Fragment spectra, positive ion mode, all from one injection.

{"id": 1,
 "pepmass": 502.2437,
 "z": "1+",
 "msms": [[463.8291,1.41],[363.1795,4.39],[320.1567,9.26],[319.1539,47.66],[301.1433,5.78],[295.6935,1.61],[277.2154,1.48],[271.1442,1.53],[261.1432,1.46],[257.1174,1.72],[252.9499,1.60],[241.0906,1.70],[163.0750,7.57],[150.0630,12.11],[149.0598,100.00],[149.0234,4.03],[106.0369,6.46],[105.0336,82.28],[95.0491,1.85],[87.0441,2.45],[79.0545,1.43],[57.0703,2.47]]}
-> Ion C27H36NO8+, likely [M+NH4]+ of C27H32O8; structure open. (p = 0.97). RT = 310 s.
Ranked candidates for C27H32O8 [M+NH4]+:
O=C(CCCCCCCC(=O)OCCOC(=O)c1ccccc1)OCCOC(=O)c1ccccc1 (in silico) 17%
not listed 83%
Annotated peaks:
105.0336: C7H5O+
149.0234: C8H5O3+
149.0598: C9H9O2+
163.0750: C10H11O2+
301.1433: C18H21O4+
319.1539: C18H23O5+ (loss of C9H13NO3)
363.1795: C20H27O6+ (loss of C7H9NO2)

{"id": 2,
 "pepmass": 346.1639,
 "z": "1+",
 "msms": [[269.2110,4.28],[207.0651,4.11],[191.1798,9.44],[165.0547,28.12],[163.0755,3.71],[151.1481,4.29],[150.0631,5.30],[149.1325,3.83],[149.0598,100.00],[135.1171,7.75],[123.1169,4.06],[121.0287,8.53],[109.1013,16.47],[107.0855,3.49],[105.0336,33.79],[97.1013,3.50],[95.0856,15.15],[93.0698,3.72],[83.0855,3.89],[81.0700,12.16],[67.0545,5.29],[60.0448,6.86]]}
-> Ion C19H24NO5+, likely [M+NH4]+ of C19H20O5; structure open. (p = 0.93). RT = 311 s.
Ranked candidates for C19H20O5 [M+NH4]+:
3-(2-benzoyloxyethoxy)propyl benzoate, O=C(OCCCOCCOC(=O)c1ccccc1)c1ccccc1 7%
2-(2-benzoyloxypropoxy)ethyl benzoate, CC(COCCOC(=O)c1ccccc1)OC(=O)c1ccccc1 6%
not listed 87%
Annotated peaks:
67.0545: C5H7+
81.0700: C6H9+
95.0856: C7H11+
105.0336: C7H5O+
109.1013: C8H13+
121.0287: C7H5O2+
123.1169: C9H15+
135.1171: C10H15+
149.0598: C9H9O2+ (loss of C10H15NO3)
151.1481: C11H19+ (loss of C8H5NO5)
165.0547: C9H9O3+ (loss of C10H15NO2)
207.0651: C11H11O4+ (loss of C8H13NO)

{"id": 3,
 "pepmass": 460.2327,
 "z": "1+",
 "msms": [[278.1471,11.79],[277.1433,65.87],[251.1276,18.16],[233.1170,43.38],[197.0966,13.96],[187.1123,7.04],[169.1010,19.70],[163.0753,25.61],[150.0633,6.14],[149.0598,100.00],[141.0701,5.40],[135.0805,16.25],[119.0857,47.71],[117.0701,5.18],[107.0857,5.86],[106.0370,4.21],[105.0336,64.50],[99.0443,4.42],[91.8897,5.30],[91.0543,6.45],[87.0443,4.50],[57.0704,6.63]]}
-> Ion C25H34NO7+, likely [M+NH4]+ of C25H30O7; structure open. (p = 0.91). RT = 314 s.
Annotated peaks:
57.0704: C4H9+
87.0443: C4H7O2+
91.0543: C7H7+
99.0443: C5H7O2+
105.0336: C7H5O+
107.0857: C8H11+
117.0701: C9H9+
119.0857: C9H11+
135.0805: C9H11O+
141.0701: C11H9+
149.0598: C9H9O2+
163.0753: C10H11O2+
169.1010: C13H13+
187.1123: C13H15O+
197.0966: C14H13O+
233.1170: C14H17O3+
251.1276: C14H19O4+
277.1433: C16H21O4+ (loss of C9H13NO3)

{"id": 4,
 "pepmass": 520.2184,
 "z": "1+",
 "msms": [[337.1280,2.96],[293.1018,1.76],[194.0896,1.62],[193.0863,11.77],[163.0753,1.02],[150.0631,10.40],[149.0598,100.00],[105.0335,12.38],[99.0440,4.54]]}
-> Ion C26H34NO10+, likely [M+NH4]+ of C26H30O10; structure open. Class: Benzene and substituted derivatives. (p = 0.97). RT = 307 s.
Ranked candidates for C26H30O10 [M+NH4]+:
O=C(CCC(=O)OCCOCCOC(=O)c1ccccc1)OCCOCCOC(=O)c1ccccc1 (in silico) 23%
not listed 77%
Annotated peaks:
99.0440: C5H7O2+
105.0335: C7H5O+
149.0598: C9H9O2+
193.0863: C11H13O3+

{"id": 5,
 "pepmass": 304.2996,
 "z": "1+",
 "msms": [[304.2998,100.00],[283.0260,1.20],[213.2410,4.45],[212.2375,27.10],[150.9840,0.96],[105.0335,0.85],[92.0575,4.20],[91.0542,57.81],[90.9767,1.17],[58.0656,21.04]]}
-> Ion formula C21H38N+; adduct and structure open. Class: Benzene and substituted derivatives. (p = 1.00). RT = 299 s.
Annotated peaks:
58.0656: C3H8N+
91.0542: C7H7+
212.2375: C14H30N+ (loss of C7H8)
304.2998: C21H38N+ (precursor)

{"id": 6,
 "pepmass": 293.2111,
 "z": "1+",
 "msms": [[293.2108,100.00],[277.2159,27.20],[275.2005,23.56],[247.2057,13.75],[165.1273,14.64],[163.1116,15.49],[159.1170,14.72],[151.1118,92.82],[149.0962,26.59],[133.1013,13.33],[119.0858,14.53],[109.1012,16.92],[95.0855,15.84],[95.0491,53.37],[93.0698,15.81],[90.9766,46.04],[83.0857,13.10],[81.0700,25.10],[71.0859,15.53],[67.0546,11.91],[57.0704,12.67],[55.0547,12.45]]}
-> Ion formula C18H29O3+; adduct and structure open. (p = 1.00). RT = 310 s.
Annotated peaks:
55.0547: C4H7+
57.0704: C4H9+
67.0546: C5H7+
71.0859: C5H11+
81.0700: C6H9+
83.0857: C6H11+
93.0698: C7H9+
95.0491: C6H7O+ (loss of C12H22O2)
95.0855: C7H11+ (loss of C11H18O3)
109.1012: C8H13+ (loss of C10H16O3)
119.0858: C9H11+ (loss of C9H18O3)
133.1013: C10H13+ (loss of C8H16O3)
149.0962: C10H13O+ (loss of C8H16O2)
151.1118: C10H15O+ (loss of C8H14O2)
159.1170: C12H15+ (loss of C6H14O3)
163.1116: C11H15O+ (loss of C7H14O2)
165.1273: C11H17O+ (loss of C7H12O2)
247.2057: C17H27O+ (loss of CH2O2)
275.2005: C18H27O2+ (loss of H2O)
293.2108: C18H29O3+ (precursor)

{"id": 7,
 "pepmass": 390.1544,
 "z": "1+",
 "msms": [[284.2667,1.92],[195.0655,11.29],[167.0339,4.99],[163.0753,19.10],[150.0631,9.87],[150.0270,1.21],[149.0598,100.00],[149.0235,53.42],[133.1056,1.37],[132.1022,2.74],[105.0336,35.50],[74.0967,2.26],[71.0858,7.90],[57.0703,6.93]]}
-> Best ion formula, uncertain: C20H24NO7+. (p = 0.80). RT = 313 s.
Annotated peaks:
57.0703: C4H9+
71.0858: C5H11+
105.0336: C7H5O+
149.0235: C8H5O3+
149.0598: C9H9O2+
163.0753: C10H11O2+
167.0339: C8H7O4+
195.0655: C10H11O4+ (loss of C10H13NO3)

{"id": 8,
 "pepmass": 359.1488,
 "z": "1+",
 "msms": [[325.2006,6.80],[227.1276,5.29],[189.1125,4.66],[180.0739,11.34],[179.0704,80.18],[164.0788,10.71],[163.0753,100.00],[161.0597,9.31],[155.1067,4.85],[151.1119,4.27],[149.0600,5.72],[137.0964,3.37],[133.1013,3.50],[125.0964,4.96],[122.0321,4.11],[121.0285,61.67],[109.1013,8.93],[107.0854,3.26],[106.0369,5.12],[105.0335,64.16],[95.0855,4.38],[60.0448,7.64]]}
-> Ion C20H23O6+, likely [M+H]+ of C20H22O6; structure open. (p = 0.98). RT = 297 s.
Annotated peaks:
95.0855: C7H11+
105.0335: C7H5O+
109.1013: C8H13+
121.0285: C7H5O2+
125.0964: C8H13O+
149.0600: C9H9O2+
151.1119: C10H15O+
155.1067: C9H15O2+
161.0597: C10H9O2+ (loss of C10H14O4)
163.0753: C10H11O2+ (loss of C10H12O4)
179.0704: C10H11O3+ (loss of C10H12O3)
189.1125: C9H17O4+ (loss of C11H6O2)
227.1276: C12H19O4+ (loss of C8H4O2)

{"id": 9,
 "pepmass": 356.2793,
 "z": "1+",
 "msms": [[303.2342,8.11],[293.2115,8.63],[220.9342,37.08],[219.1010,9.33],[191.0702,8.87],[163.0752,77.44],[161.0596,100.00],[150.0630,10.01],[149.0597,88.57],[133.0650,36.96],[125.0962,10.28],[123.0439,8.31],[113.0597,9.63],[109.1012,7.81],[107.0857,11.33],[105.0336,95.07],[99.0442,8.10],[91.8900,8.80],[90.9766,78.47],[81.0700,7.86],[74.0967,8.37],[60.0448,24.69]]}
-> Ion formula C20H38NO4+; adduct and structure open. (p = 0.91). RT = 298 s.
Annotated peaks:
81.0700: C6H9+
99.0442: C5H7O2+
105.0336: C7H5O+
107.0857: C8H11+
109.1012: C8H13+
113.0597: C6H9O2+
123.0439: C7H7O2+
125.0962: C8H13O+
133.0650: C9H9O+
149.0597: C9H9O2+
161.0596: C10H9O2+ (loss of C10H29NO2)
163.0752: C10H11O2+ (loss of C10H27NO2)
293.2115: C18H29O3+ (loss of C2H9NO)

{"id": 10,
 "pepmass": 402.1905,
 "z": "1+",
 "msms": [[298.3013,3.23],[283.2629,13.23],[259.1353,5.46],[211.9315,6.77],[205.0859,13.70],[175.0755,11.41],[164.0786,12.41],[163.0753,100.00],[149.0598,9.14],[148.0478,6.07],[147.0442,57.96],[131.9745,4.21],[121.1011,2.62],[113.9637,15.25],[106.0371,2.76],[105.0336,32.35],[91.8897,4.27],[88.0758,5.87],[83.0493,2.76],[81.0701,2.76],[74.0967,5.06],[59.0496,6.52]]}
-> Ion C22H28NO6+, likely [M+NH4]+ of C22H24O6; structure open. (p = 0.93). RT = 314 s.
Annotated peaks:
59.0496: C3H7O+
105.0336: C7H5O+
147.0442: C9H7O2+
149.0598: C9H9O2+
163.0753: C10H11O2+
175.0755: C11H11O2+
205.0859: C12H13O3+ (loss of C10H15NO3)

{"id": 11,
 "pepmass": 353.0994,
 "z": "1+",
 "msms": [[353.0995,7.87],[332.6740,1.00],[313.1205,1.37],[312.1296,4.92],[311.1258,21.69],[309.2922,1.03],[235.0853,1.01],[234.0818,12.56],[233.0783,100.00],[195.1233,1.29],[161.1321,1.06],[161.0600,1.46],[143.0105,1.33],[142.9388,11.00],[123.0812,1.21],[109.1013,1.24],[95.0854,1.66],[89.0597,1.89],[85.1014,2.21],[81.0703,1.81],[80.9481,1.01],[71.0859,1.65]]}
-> Ion C18H18NaO6+, likely [M+Na]+ of C18H18O6; structure open. (p = 0.94). RT = 312 s.
Ranked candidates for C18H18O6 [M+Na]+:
4-(2-hydroxybenzoyl)oxybutyl 2-hydroxybenzoate, O=C(OCCCCOC(=O)c1ccccc1O)c1ccccc1O (in silico) 15%
3-(2-hydroxybenzoyl)oxybutyl 2-hydroxybenzoate, CC(CCOC(=O)c1ccccc1O)OC(=O)c1ccccc1O 5%
not listed 80%
Annotated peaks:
233.0783: C11H14NaO4+ (loss of C7H4O2)
353.0995: C18H18NaO6+ (precursor)

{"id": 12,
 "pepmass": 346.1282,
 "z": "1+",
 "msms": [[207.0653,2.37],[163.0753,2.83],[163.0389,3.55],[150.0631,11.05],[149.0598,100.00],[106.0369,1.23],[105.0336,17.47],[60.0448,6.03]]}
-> Ion C18H20NO6+, likely [M+NH4]+ of C18H16O6; structure open. Class: Benzene and substituted derivatives. (p = 0.99). RT = 305 s.
Annotated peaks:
105.0336: C7H5O+
149.0598: C9H9O2+ (loss of C9H11NO4)

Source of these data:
Sample origin: Homo sapiens
Mass spectrometer: Q Exactive
Preparation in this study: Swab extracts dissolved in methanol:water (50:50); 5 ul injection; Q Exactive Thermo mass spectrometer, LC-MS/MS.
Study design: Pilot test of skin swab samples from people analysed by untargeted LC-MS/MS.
Extract: methanol:water (50:50)
Method: Q Exactive, LC-MS/MS
Material: skin swab
Data set: CMI Loreal pilot swab samples test
